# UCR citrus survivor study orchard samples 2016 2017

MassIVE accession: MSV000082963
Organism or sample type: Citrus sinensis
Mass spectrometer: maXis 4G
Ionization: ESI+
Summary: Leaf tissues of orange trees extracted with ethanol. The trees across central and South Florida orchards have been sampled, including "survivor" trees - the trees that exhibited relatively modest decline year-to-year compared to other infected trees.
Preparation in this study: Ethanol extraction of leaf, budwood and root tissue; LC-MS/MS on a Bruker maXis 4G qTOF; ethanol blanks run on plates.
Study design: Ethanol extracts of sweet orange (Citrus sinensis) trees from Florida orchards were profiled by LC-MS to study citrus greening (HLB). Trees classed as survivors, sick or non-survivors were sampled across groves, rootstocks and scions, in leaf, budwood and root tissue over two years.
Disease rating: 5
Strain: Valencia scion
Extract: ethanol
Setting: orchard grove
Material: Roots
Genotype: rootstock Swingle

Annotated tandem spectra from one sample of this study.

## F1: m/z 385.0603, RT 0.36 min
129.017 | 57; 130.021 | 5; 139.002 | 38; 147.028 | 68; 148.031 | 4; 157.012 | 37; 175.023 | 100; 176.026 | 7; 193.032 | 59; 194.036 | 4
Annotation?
The ion is C12H17O14+. Estimated probability 0.97.
Assigned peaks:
193.032 C6H9O7+
175.023 C6H7O6+
157.012 C6H5O5+
147.028 C5H7O5+
129.017 C5H5O4+

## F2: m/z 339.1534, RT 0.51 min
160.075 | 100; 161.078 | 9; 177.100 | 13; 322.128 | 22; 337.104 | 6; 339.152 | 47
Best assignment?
C16H23N2O6+; most likely C16H22N2O6 as [M+H]+. No structure assigned. Estimated probability 0.97.
Assigned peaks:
339.152 precursor
322.128 C16H20NO6+
177.100 C10H13N2O+
160.075 C10H10NO+
Chance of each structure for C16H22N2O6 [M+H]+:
NCCc1c[nH]c2ccc(OC3OC(CO)C(O)C(O)C3O)cc12 (in silico), p=0.09
NCCc1cn(C2CC(O)C(O)C(O)(CO)O2)c2ccc(O)cc12, p=0.03
NCCc1c[nH]c2cc(OC3OC(CO)C(O)C(O)C3O)ccc12 (in silico), p=0.03
other, p=0.85

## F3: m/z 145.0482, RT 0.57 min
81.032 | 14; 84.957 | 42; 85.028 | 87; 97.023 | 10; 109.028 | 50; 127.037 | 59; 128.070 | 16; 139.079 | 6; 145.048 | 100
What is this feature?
The ion is C6H9O4+. Estimated probability 1.00.
Assigned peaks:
145.048 precursor
127.037 C6H7O3+
109.028 C6H5O2+
85.028 C4H5O2+
81.032 C5H5O+

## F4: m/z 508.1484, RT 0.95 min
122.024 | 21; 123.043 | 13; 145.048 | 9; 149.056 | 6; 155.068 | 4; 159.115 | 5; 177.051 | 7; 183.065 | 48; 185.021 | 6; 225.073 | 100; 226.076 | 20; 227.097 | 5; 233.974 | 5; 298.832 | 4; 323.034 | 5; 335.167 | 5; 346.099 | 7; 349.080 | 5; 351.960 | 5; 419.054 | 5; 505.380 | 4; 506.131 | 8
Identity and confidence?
C20H30NO12S+; most likely C20H29NO12S as [M+H]+. No structure assigned. Estimated probability 0.91.
Assigned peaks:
351.960 C9H6NO12S+
183.065 C9H11O4+
159.115 C12H15+
155.068 C8H11O3+
145.048 C6H9O4+
123.043 C7H7O2+
122.024 C6H4NO2+
Chance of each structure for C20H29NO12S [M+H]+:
COc1cc(C(CC(=O)O)SCC(N)C(=O)OC2OC(CO)C(O)C(O)C2O)cc(OC)c1O (in silico), p=0.11
COc1cc(C(CC(=O)OC2OC(CO)C(O)C(O)C2O)SCC(N)C(=O)O)cc(OC)c1O (in silico), p=0.03
other, p=0.86

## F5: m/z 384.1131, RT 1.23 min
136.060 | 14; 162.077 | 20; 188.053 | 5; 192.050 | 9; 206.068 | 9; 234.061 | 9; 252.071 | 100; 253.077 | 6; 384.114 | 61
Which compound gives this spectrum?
Level 3: C14H17N5O8 | [M+H]+ | S-N6-succinyladenosine or isomer | O=C(O)CC(Nc1ncnc2c1ncn2C1OC(CO)C(O)C1O)C(=O)O. Class: Nucleosides, nucleotides, and analogues > Purine nucleosides.
Assigned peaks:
384.114 precursor
252.071 C9H10N5O4+
206.068 C13H8N3+
188.053 C7H10NO5+
162.077 C7H8N5+

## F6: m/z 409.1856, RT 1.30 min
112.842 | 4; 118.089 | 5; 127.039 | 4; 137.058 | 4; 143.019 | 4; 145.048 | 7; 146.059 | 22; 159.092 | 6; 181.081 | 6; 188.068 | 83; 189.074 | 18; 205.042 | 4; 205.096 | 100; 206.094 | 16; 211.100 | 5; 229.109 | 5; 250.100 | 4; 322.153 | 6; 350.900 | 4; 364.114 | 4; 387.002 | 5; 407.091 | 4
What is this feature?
The ion is C22H25N4O4+. Class: Indoles and derivatives. Estimated probability 0.99.
Assigned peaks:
322.153 C19H20N3O2+
206.094 C15H12N+
205.096 C11H13N2O2+
188.068 C11H10NO2+
146.059 C9H8NO+
145.048 C6H9O4+
137.058 C8H9O2+
127.039 C6H7O3+

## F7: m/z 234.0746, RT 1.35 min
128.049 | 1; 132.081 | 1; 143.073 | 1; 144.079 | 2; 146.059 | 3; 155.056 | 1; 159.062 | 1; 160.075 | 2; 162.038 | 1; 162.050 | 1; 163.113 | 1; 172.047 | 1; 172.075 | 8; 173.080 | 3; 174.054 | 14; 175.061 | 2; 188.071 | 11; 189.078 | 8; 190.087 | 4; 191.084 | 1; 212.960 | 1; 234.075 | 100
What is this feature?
C12H12NO4+; most likely C12H11NO4 as [M+H]+. No structure assigned. Estimated probability 0.94.
Assigned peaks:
234.075 precursor
174.054 C10H8NO2+
172.075 C11H10NO+
160.075 C10H10NO+
146.059 C9H8NO+
144.079 C10H10N+
132.081 C9H10N+
128.049 C9H6N+

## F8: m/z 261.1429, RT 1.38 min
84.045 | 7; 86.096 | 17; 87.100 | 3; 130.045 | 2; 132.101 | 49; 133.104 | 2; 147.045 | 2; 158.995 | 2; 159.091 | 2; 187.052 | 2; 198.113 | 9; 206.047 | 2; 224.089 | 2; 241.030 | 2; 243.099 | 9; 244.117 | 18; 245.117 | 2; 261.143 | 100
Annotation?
C11H21N2O5+; most likely C11H20N2O5 as [M+H]+. No structure assigned. Class: Carboxylic acids and derivatives. Estimated probability 0.96.
Assigned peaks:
261.143 precursor
244.117 C11H18NO5+
198.113 C10H16NO3+
159.091 C10H11N2+
132.101 C6H14NO2+
86.096 C5H12N+
84.045 C4H6NO+
Chance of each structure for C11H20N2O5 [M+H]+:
gamma-Glutamylleucine, CC(C)CC(NC(=O)CCC(N)C(=O)O)C(=O)O, p=0.30
gamma-Glu-Ile, CCC(C)C(NC(=O)CCC(N)C(=O)O)C(=O)O, p=0.30
2-[[(4S)-4-amino-4-carboxybutanoyl]amino]hexanoic acid, CCCCC(NC(=O)CCC(N)C(=O)O)C(=O)O, p=0.10
other, p=0.30
